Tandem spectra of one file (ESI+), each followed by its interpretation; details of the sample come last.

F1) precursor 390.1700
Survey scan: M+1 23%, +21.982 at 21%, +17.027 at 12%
mz[76.0894]=19 mz[91.0543]=25 [C7H7+] mz[93.0492]=21 mz[105.0335]=27 [C7H5O+] mz[105.0702]=19 [C8H9+] mz[108.0889]=20 mz[117.0698]=24 [C9H9+] mz[131.0860]=18 [C10H11+] mz[152.0342]=25 [C7H6NO3+] mz[202.0655]=35 [C15H8N+] mz[254.2916]=19 mz[268.0965]=100 [C16H14NO3+] mz[390.1696]=30 [precursor]
Annotation: Precursor ion composition C24H24NO4+; no structure assigned. RT = 3.0 min Energy setting: 23.

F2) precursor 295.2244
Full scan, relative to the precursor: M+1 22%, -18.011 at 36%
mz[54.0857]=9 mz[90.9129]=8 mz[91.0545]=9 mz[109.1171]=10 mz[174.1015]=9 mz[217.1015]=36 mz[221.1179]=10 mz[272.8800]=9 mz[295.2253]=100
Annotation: Unknown. RT = 3.2 min Energy setting: 23.

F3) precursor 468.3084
mz[104.1070]=44 [C5H14NO+] mz[116.8958]=6 mz[155.0200]=7 mz[160.1714]=6 mz[184.0733]=100 [C5H15NO4P+] mz[237.8791]=6 mz[245.2265]=16 [C18H29+] mz[263.2369]=18 mz[280.2634]=44 [C18H34NO+] mz[298.2745]=16 [C18H36NO2+] mz[310.7632]=6 mz[355.2716]=7 mz[450.2977]=11 [C22H45NO6P+ (loss of H2O)] mz[468.3080]=92 [precursor]
Annotation: Composition C22H47NO7P+; not identified further. RT = 3.2 min Energy setting: 23.

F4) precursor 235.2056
mz[135.0803]=12 [C9H11O+] mz[167.0533]=9 mz[171.9850]=9 mz[179.1068]=11 mz[217.1948]=22 [C16H25+ (loss of H2O)] mz[235.2045]=100 [precursor]
Annotation: Composition C16H27O+; not identified further. RT = 3.8 min Energy setting: 23.

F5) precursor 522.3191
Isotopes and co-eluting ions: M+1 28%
mz[184.0733]=100 [C5H15NO4P+] mz[522.3214]=14 [precursor]
Annotation: Composition C25H49NO8P+; not identified further. RT = 4.2 min Energy setting: 23.

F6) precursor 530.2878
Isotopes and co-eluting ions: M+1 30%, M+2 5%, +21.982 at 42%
mz[57.0334]=4 [C3H5O+] mz[103.0390]=36 [C4H7O3+] mz[157.0500]=6 [C7H9O4+] mz[193.0009]=3 mz[203.1795]=10 [C15H23+] mz[245.8072]=3 mz[269.2263]=10 [C20H29+] mz[330.2787]=5 [C22H36NO+] mz[334.9726]=3 mz[340.0157]=3 mz[389.2684]=100 [C24H37O4+] mz[402.9302]=3 mz[409.1398]=4 mz[463.1876]=4
Annotation: Composition C26H45NO8P+; not identified further. RT = 4.4 min Energy setting: 23.

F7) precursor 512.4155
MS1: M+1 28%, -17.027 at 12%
mz[89.0597]=86 [C4H9O2+] mz[91.0818]=17 mz[133.0859]=100 [C6H13O3+] mz[177.1126]=40 [C8H17O4+] mz[196.1440]=18 mz[273.8544]=19 mz[327.2022]=32 [C14H31O8+] mz[399.8554]=18 mz[495.3882]=78 [C26H55O8+ (loss of NH3)]
Annotation: Ion C26H58NO8+, likely [M+NH4]+ of C26H54O8; structure open. RT = 4.4 min Energy setting: 23.
Chance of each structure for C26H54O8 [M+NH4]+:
- Dodecylheptaglycol, CCCCCCCCCCCCOCCOCCOCCOCCOCCOCCOCCO: 30%
- CCCCCCCCCCC(C)OCCOCCOCCOCCOCCOCCOCCO (in silico): 5%
- not listed: 65%

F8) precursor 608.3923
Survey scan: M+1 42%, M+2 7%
mz[184.0732]=100 [C5H15NO4P+] mz[608.3914]=49 [precursor]
Annotation: Composition C30H59NO9P+; not identified further. RT = 4.6 min Energy setting: 23.

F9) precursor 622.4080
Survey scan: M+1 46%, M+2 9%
mz[184.0733]=100 [C5H15NO4P+] mz[622.4075]=42 [precursor]
Annotation: Composition C31H61NO9P+; not identified further. Likely class: Glycerophospholipids. RT = 4.6 min Energy setting: 23.

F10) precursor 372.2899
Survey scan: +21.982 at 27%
mz[62.0601]=30 [C2H8NO+] mz[70.0282]=10 [C3H4NO+] mz[73.0141]=9 mz[88.8648]=9 mz[115.0283]=8 mz[116.1067]=10 [C6H14NO+] mz[290.0955]=9 mz[311.2343]=11 mz[356.0701]=21 mz[372.2901]=100 [precursor]
Annotation: [M+H]+ of NAE 22:6, C24H37NO2 (rule-based lipid annotation). The chain is known only by its carbons and double bonds. RT = 4.8 min Energy setting: 23.

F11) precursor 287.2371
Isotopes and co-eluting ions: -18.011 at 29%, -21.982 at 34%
mz[202.0658]=2 mz[259.2417]=5 [C19H31+ (loss of CO)] mz[269.2256]=4 [C20H29+ (loss of H2O)] mz[287.2368]=100 [precursor]
Annotation: Composition C20H31O+; not identified further. RT = 5.0 min Energy setting: 23.

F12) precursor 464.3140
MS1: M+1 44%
mz[292.3004]=47 [C20H38N+] mz[310.3105]=46 [C20H40NO+] mz[446.3022]=60 [C23H45NO5P+ (loss of H2O)] mz[464.3111]=100 [precursor]
Annotation: Lipid LPE O-18:2 (C23H46NO6P, [M+H]+); chains and positions are not fixed. RT = 5.0 min Energy setting: 23.

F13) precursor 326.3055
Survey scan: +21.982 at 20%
mz[62.0600]=66 [C2H8NO+] mz[75.0161]=4 mz[88.0756]=8 [C4H10NO+] mz[142.8982]=3 mz[229.2173]=3 mz[309.2793]=11 [C20H37O2+ (loss of NH3)] mz[326.3055]=100 [precursor]
Annotation: [M+H]+ of NAE 18:1, C20H39NO2 (rule-based lipid annotation). RT = 5.1 min Energy setting: 23.

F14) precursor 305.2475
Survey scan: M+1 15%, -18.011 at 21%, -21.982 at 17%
mz[54.0754]=4 mz[54.0775]=5 mz[76.9085]=5 mz[111.1089]=5 mz[133.1000]=5 mz[183.1679]=5 mz[259.2420]=43 [C19H31+ (loss of CH2O2)] mz[270.7395]=5 mz[287.2366]=8 [C20H31O+ (loss of H2O)] mz[305.2475]=100 [precursor]
Annotation: Composition C20H33O2+; not identified further. RT = 5.1 min Energy setting: 23.
Chance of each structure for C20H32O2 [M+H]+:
- 8-Abietenic acid, CC(C)C1CCC2=C(CCC3C(C)(C(=O)O)CCCC23C)C1: 14%
- 8(14)-Abietenic acid, CC(C)C1C=C2CCC3C(C)(C(=O)O)CCCC3(C)C2CC1: 6%
- not listed: 80%

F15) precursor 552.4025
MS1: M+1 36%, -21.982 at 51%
mz[104.1070]=32 [C5H14NO+] mz[117.0444]=3 mz[121.9159]=3 mz[184.0733]=31 [C5H15NO4P+] mz[260.2751]=3 mz[284.7697]=3 mz[308.0099]=3 mz[534.3920]=13 [C28H57NO6P+ (loss of H2O)] mz[552.4017]=100 [precursor]
Annotation: LPC 20:0, C28H58NO7P, [M+H]+; lysophosphatidylcholine by its class-specific fragments. RT = 5.6 min Energy setting: 23.

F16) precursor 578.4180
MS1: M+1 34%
mz[77.9577]=2 mz[87.8986]=2 mz[95.0692]=2 mz[104.1069]=31 [C5H14NO+] mz[110.8680]=2 mz[184.0732]=35 [C5H15NO4P+] mz[209.8309]=3 mz[356.0708]=3 mz[428.3419]=2 mz[448.3406]=2 [C27H46NO4+] mz[560.4049]=13 mz[578.4177]=100 [precursor]
Annotation: lysophosphatidylcholine; LPC 22:1; C30H60NO7P; [M+H]+. RT = 5.6 min Energy setting: 23.

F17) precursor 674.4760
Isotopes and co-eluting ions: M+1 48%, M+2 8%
mz[184.0733]=100 [C5H15NO4P+] mz[674.4757]=18 [precursor]
Annotation: phosphatidylcholine; PC 28:2; C36H68NO8P; [M+H]+. RT = 5.9 min Energy setting: 23.

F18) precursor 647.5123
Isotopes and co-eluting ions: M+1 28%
mz[184.0733]=100 [C5H15NO4P+] mz[638.3221]=3
Annotation: SM 30:1;O2, C35H71N2O6P, [M+H]+; sphingomyelin by its class-specific fragments. Only the total of carbons and double bonds is known. RT = 6.0 min Energy setting: 23.

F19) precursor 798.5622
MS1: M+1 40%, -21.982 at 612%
mz[86.0963]=5 [C5H12N+] mz[184.0733]=89 mz[615.4956]=35 [C37H68NaO5+] mz[739.4875]=65 [C39H73NaO9P+ (loss of C3H9N)] mz[780.5512]=5 [C42H80NNaO8P+ (loss of H2O)] mz[798.5629]=100 [precursor]
Annotation: Composition C42H82NNaO9P+; not identified further. This ion alone may not settle the call. RT = 6.1 min Energy setting: 23.

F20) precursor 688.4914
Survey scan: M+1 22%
mz[184.0733]=100 [C5H15NO4P+] mz[431.0863]=5 mz[432.0871]=5 mz[433.0865]=5 mz[688.4916]=18 [precursor]
Annotation: Composition C37H71NO8P+; not identified further. RT = 6.1 min Energy setting: 23.

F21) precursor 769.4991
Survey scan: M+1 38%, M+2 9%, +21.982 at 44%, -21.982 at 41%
mz[120.9662]=8 mz[184.0733]=8 mz[311.2572]=10 [C19H35O3+] mz[339.2895]=14 [C21H39O3+] mz[361.2729]=3 mz[431.2167]=99 [C19H37NaO7P+] mz[459.2480]=100 [C21H41NaO7P+] mz[769.4976]=33 [precursor]
Annotation: Ion C40H75NaO10P+, likely [M+Na]+ of C40H75O10P; structure open. RT = 6.2 min Energy setting: 23.

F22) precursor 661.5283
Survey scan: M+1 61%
mz[184.0732]=100 [C5H15NO4P+]
Annotation: sphingomyelin; SM 31:1;O2; C36H73N2O6P; [M+H]+. Sum composition; the individual chains are not resolved. RT = 6.2 min Energy setting: 23.

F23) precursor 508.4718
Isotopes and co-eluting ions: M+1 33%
mz[95.0855]=10 [C7H11+] mz[121.1010]=6 [C9H13+] mz[147.1172]=10 [C11H15+] mz[165.1635]=9 [C12H21+] mz[179.1800]=6 [C13H23+] mz[217.1951]=6 [C16H25+] mz[235.2052]=11 [C16H27O+] mz[245.2263]=37 [C18H29+] mz[252.2323]=15 [C16H30NO+] mz[263.2368]=74 [C18H31O+] mz[280.2634]=84 [C18H34NO+] mz[298.2740]=25 [C18H36NO2+] mz[299.2581]=7 [C18H35O3+] mz[508.4730]=100 [precursor]
Annotation: Best ion formula, uncertain: C32H62NO3+. RT = 6.2 min Energy setting: 23.

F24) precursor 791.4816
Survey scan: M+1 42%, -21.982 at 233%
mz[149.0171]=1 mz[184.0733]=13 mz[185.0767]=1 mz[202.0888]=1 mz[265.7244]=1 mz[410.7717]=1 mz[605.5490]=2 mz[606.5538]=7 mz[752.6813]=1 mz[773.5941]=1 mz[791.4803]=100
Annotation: Unassigned. RT = 6.2 min Energy setting: 23.

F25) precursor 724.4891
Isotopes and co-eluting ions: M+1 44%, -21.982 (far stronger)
mz[86.0964]=7 [C5H12N+] mz[146.9818]=17 [C2H5NaO4P+] mz[184.0733]=54 mz[519.4415]=10 [C33H59O4+] mz[541.4224]=45 mz[665.4145]=76 [C35H63NaO8P+ (loss of C3H9N)] mz[666.4136]=4 mz[724.4861]=100 [precursor]
Annotation: Lipid PC 30:2 (C38H72NO8P, [M+Na]+); chains and positions are not fixed. RT = 6.2 min Energy setting: 23.

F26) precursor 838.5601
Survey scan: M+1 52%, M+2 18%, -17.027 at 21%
mz[92.8727]=15 mz[167.1083]=16 mz[184.0735]=100 [C5H15NO4P+] mz[202.0657]=23 [C15H8N+] mz[207.9985]=33 mz[318.9074]=17 mz[339.2638]=16 mz[339.2897]=44 [C21H39O3+] mz[385.2736]=44 [C25H37O3+]
Annotation: Composition C46H81NO10P+; not identified further. Likely class: Glycerophospholipids. RT = 6.2 min Energy setting: 23.

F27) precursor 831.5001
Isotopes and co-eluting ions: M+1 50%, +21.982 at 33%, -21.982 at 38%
mz[184.0734]=11 [C9H12O4+•] mz[283.0188]=100 [C6H13NaO9P+] mz[299.0611]=4 mz[355.0701]=14 mz[549.4874]=21 [C35H65O4+] mz[571.4675]=8 mz[831.4997]=59 [precursor]
Annotation: Ion C41H77NaO13P+, likely [M+Na]+ of C41H77O13P; structure open. RT = 6.3 min Energy setting: 23.

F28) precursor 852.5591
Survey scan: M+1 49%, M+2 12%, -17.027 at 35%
mz[184.0731]=100 [C5H15NO4P+] mz[274.1847]=10 mz[286.9920]=15 mz[307.9756]=11 mz[575.5040]=36 [C37H67O4+] mz[834.6014]=27
Annotation: Composition C43H83NO13P+; not identified further. Likely class: Glycerophospholipids. This ion alone may not settle the call. RT = 6.3 min Energy setting: 23.

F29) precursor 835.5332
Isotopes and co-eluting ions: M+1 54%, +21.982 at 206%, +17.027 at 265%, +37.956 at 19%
mz[184.0737]=10 [C9H12O4+•] mz[301.0602]=3 mz[339.2910]=5 mz[355.0703]=6 mz[356.0710]=6 mz[357.0682]=8 mz[575.5028]=100 [C37H67O4+] mz[682.3054]=3 mz[767.4843]=3
Annotation: Ion C43H80O13P+, likely [M+H]+ of C43H79O13P; structure open. RT = 6.3 min Energy setting: 23.

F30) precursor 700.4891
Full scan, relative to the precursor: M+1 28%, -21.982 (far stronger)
mz[86.0964]=8 [C5H12N+] mz[146.9817]=23 [C2H5NaO4P+] mz[184.0733]=15 mz[495.4413]=10 [C31H59O4+] mz[517.4225]=35 [C31H58NaO4+] mz[641.4144]=69 [C33H63NaO8P+ (loss of C3H9N)] mz[700.4879]=100 [precursor]
Annotation: [M+Na]+ of PC 28:0, C36H72NO8P; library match, given at the level the spectrum supports. Only the total of carbons and double bonds is known. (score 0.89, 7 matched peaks). RT = 6.4 min Energy setting: 23.

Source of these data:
Sample origin: Homo sapiens
Instrument: Thermo Orbitrap Exploris 240
Preparation in this study: Cells washed with PBS, scraped in cold 50% methanol, lipids extracted twice with chloroform, dried, resuspended in methanol:chloroform:isopropanol 1:1:1; reverse-phase C18 UHPLC, Orbitrap Exploris 240, positive mode, full scan with dd-MS2.
Strain: HFF-hTERT fibroblasts
Material: cultured fibroblast cells
Time: 48 hours post infection
Treatment: mock infection
Sample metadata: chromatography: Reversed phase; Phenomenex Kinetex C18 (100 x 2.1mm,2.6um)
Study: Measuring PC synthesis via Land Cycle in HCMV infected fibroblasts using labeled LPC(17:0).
